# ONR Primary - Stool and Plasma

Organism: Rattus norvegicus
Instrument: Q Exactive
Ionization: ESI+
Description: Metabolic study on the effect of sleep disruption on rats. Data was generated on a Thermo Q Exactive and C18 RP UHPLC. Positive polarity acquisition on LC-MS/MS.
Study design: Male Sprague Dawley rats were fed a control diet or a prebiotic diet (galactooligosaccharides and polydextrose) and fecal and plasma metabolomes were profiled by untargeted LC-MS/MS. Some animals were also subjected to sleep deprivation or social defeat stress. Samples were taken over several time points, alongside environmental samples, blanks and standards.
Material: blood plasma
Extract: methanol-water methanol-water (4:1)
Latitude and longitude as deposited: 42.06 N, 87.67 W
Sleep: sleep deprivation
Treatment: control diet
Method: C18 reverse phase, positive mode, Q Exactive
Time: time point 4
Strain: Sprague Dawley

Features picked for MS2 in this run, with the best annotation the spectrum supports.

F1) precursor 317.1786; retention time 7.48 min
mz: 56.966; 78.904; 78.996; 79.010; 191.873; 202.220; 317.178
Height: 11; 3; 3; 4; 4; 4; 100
No confident match or formula.

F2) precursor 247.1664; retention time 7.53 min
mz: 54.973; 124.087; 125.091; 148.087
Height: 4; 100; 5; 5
label: -; C6H10N3+; -; C8H10N3+ loss of C4H9N3
Ion formula C12H19N6+; adduct and structure open.

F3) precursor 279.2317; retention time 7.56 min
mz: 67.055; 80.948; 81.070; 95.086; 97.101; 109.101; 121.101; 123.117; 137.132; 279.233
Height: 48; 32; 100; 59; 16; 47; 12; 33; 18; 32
label: C5H7+; -; C6H9+; C7H11+; C7H13+; C8H13+; C9H13+; C9H15+; C10H17+; C18H31O2+ (precursor)
Ion formula C18H31O2+; adduct and structure open. Likely class: Fatty Acyls.

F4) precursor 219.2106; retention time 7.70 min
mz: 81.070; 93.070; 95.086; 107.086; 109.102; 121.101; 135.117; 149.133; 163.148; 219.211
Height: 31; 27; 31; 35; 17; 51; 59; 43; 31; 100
label: C6H9+; C7H9+; C7H11+; C8H11+; C8H13+; C9H13+ loss of C7H14; C10H15+ loss of C6H12; C11H17+ loss of C5H10; C12H19+ loss of C4H8; C16H27+ (precursor)
Ion formula C16H27+; adduct and structure open.

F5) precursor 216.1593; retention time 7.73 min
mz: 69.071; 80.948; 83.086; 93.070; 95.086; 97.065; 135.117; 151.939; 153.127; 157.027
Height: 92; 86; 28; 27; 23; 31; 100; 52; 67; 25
label: C5H9+; -; C6H11+; C7H9+; C7H11+; C6H9O+; C10H15+ loss of CH7NO3; -; C10H17O+ loss of CH5NO2; -
Ion formula C11H22NO3+; adduct and structure open.

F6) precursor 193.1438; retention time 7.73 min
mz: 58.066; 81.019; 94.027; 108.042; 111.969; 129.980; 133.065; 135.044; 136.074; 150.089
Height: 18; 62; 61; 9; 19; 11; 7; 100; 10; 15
No annotation.

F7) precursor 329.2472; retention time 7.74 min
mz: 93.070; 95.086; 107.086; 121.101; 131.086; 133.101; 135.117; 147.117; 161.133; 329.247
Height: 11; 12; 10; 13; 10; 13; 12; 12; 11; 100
label: C7H9+; C7H11+; C8H11+; C9H13+; C10H11+; C10H13+; C10H15+; C11H15+; C12H17+; C22H33O2+ (precursor)
Ion formula C22H33O2+; adduct and structure open.

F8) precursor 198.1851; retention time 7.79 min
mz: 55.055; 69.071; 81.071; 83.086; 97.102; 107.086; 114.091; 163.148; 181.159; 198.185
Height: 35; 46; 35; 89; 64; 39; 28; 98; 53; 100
label: C4H7+; C5H9+; C6H9+; C6H11+; C7H13+; C8H11+ loss of C4H13NO; C6H12NO+ loss of C6H12; C12H19+ loss of H2O + NH3; C12H21O+ loss of NH3; C12H24NO+ (precursor)
Ion formula C12H24NO+; adduct and structure open.

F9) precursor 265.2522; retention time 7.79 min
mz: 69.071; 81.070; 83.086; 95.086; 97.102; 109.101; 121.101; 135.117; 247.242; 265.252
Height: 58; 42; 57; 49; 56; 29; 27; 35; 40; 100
label: C5H9+; C6H9+; C6H11+; C7H11+; C7H13+; C8H13+; C9H13+; C10H15+; C18H31+ loss of H2O; C18H33O+ (precursor)
Ion C18H33O+, likely [M+H-H2O]+ of C18H34O2; structure open. Likely class: Fatty Acyls.

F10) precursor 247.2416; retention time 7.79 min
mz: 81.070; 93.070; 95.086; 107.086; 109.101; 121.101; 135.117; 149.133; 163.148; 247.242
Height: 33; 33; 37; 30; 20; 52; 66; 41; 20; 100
label: C6H9+; C7H9+; C7H11+; C8H11+; C8H13+; C9H13+; C10H15+; C11H17+ loss of C7H14; C12H19+ loss of C6H12; C18H31+ (precursor)
Ion formula C18H31+; adduct and structure open.

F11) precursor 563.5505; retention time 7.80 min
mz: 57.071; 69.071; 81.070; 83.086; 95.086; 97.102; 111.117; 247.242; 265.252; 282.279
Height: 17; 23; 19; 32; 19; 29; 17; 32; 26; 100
label: C4H9+; C5H9+; C6H9+; C6H11+; C7H11+; C7H13+; C8H15+; C18H31+; C18H33O+; C18H36NO+
Ion formula C36H71N2O2+; adduct and structure open. Likely class: Fatty Acyls.

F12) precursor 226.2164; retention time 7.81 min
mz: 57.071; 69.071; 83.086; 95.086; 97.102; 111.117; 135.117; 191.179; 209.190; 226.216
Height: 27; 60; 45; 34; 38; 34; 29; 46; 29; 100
label: C4H9+; C5H9+; C6H11+; C7H11+; C7H13+; C8H15+; -; C14H23+ loss of H2O + NH3; C14H25O+ loss of NH3; C14H28NO+ (precursor)
Ion formula C14H28NO+; adduct and structure open. Likely class: Fatty Acyls.

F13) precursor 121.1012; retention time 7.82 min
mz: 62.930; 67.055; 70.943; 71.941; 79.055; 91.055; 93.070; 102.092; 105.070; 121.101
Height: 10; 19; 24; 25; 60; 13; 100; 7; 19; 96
label: -; C5H7+ loss of C4H6; -; -; C6H7+ loss of C3H6; C7H7+ loss of C2H6; C7H9+ loss of C2H4; -; C8H9+ loss of CH4; C9H13+ (precursor)
Ion formula C9H13+; adduct and structure open.

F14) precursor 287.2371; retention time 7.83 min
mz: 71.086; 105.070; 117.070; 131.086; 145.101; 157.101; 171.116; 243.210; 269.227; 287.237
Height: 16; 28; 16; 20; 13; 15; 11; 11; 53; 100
label: C5H11+; C8H9+; C9H9+; C10H11+; C11H13+; C12H13+; C13H15+; -; C20H29+ loss of H2O; C20H31O+ (precursor)
Ion formula C20H31O+; adduct and structure open.

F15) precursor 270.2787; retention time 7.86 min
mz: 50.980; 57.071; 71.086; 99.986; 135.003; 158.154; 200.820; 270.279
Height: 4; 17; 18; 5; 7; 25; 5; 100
label: -; C4H9+; C5H11+; -; -; C9H20NO+; -; C17H36NO+ (precursor)
Ion C17H36NO+, likely [M+H]+ of C17H35NO; structure open.
Chance of each structure for C17H35NO [M+H]+: N,N-bis(2-ethylhexyl)formamide, CCCCC(CC)CN(C=O)CC(CC)CCCC: 0.24 | N-octylnonanamide, CCCCCCCCNC(=O)CCCCCCCC: 0.06 | N,N-dioctylformamide, CCCCCCCCN(C=O)CCCCCCCC: 0.04 | something else: 0.66

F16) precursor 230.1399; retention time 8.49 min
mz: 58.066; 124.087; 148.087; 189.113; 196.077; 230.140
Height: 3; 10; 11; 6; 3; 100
label: C3H8N+; C6H10N3+; C8H10N3+ loss of C4H6N2; -; -; C12H16N5+ (precursor)
Ion formula C12H16N5+; adduct and structure open.

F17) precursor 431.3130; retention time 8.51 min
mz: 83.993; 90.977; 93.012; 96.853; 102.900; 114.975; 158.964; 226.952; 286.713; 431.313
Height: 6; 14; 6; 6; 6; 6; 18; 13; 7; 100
No annotation.

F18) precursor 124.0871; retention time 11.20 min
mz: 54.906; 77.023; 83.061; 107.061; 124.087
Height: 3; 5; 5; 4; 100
label: -; -; C4H7N2+ loss of C2H3N; C6H7N2+ loss of NH3; C6H10N3+ (precursor)
Ion formula C6H10N3+; adduct and structure open.

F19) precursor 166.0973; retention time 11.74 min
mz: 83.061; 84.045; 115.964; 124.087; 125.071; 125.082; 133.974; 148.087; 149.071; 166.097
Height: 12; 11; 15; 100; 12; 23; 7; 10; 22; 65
label: C4H7N2+ loss of C4H5NO; C4H6NO+ loss of C4H6N2; -; C6H10N3+ loss of C2H2O; C6H9N2O+ loss of C2H3N; -; -; C8H10N3+ loss of H2O; C8H9N2O+ loss of NH3; C8H12N3O+ (precursor)
Ion formula C8H12N3O+; adduct and structure open.

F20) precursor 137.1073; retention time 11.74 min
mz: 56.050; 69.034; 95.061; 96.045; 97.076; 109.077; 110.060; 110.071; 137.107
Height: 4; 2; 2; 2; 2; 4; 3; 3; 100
label: C3H6N+ loss of C5H7N; -; C5H7N2+ loss of C3H6; -; C5H9N2+ loss of C3H4; C6H9N2+ loss of C2H4; -; -; C8H13N2+ (precursor)
Ion formula C8H13N2+; adduct and structure open.

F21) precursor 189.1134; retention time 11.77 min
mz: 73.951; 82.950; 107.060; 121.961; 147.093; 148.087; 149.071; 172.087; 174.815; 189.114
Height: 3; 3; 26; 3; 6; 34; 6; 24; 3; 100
label: -; -; C6H7N2+ loss of C4H6N2; -; C9H11N2+ loss of CH2N2; C8H10N3+ loss of C2H3N; -; C10H10N3+ loss of NH3; -; C10H13N4+ (precursor)
Ion formula C10H13N4+; adduct and structure open.

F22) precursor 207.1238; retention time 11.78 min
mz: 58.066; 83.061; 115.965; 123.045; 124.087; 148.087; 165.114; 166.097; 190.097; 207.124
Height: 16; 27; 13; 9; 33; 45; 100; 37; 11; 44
label: C3H8N+; C4H7N2+; -; -; C6H10N3+ loss of C4H5NO; C8H10N3+ loss of C2H5NO; C8H13N4+ loss of C2H2O; C8H12N3O+ loss of C2H3N; C10H12N3O+ loss of NH3; C10H15N4O+ (precursor)
Ion formula C10H15N4O+; adduct and structure open.

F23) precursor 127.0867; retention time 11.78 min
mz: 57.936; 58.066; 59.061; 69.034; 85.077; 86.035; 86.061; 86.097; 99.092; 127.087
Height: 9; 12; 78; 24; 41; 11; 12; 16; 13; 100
label: -; C3H8N+ loss of C3H3NO; C2H7N2+ loss of C4H4O; C4H5O+ loss of C2H6N2; C4H9N2+ loss of C2H2O; -; C4H8NO+ loss of C2H3N; -; C5H11N2+ loss of CO; C6H11N2O+ (precursor)
Ion C6H11N2O+, likely [M+H]+ of C6H10N2O; structure open.
Chance of each structure for C6H10N2O [M+H]+: 2,4-dimethyl-4,5-dihydro-1H-pyrimidin-6-one, CC1=NC(C)CC(=O)N1: 0.45 | 2-methyl-1,4,5,6-tetrahydro-1,3-diazepin-7-one, CC1=NCCCC(=O)N1: 0.06 | something else: 0.49

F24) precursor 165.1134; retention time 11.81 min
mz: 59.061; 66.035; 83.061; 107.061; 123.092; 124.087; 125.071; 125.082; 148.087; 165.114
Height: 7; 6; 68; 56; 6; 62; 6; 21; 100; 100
label: C2H7N2+; C4H4N+ loss of C4H9N3; C4H7N2+ loss of C4H6N2; C6H7N2+ loss of C2H6N2; C7H11N2+ loss of CH2N2; C6H10N3+ loss of C2H3N; -; C5H9N4+ loss of C3H4; C8H10N3+ loss of NH3; C8H13N4+ (precursor)
Ion formula C8H13N4+; adduct and structure open.

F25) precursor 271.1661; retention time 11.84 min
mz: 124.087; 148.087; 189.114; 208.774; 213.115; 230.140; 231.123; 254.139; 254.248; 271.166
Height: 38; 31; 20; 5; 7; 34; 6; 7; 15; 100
label: C6H10N3+; C8H10N3+; C10H13N4+ loss of C4H6N2; -; C12H13N4+ loss of C2H6N2; C12H16N5+ loss of C2H3N; -; -; -; C14H19N6+ (precursor)
Ion formula C14H19N6+; adduct and structure open. This ion alone may not settle the call.

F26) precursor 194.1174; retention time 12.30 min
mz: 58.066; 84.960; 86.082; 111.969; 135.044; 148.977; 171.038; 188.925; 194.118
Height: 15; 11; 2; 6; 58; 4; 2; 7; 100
label: C3H8N+; -; -; -; C8H7O2+ loss of C3H9N; -; -; -; C11H16NO2+ (precursor)
Ion formula C11H16NO2+; adduct and structure open.
Chance of each structure for C11H16NO2 [M]+: (4-carboxyphenyl)methyl-trimethylazanium, C[N+](C)(C)Cc1ccc(C(=O)O)cc1: 0.40 | (3-carboxyphenyl)methyl-trimethylazanium, C[N+](C)(C)Cc1cccc(C(=O)O)c1: 0.05 | something else: 0.55
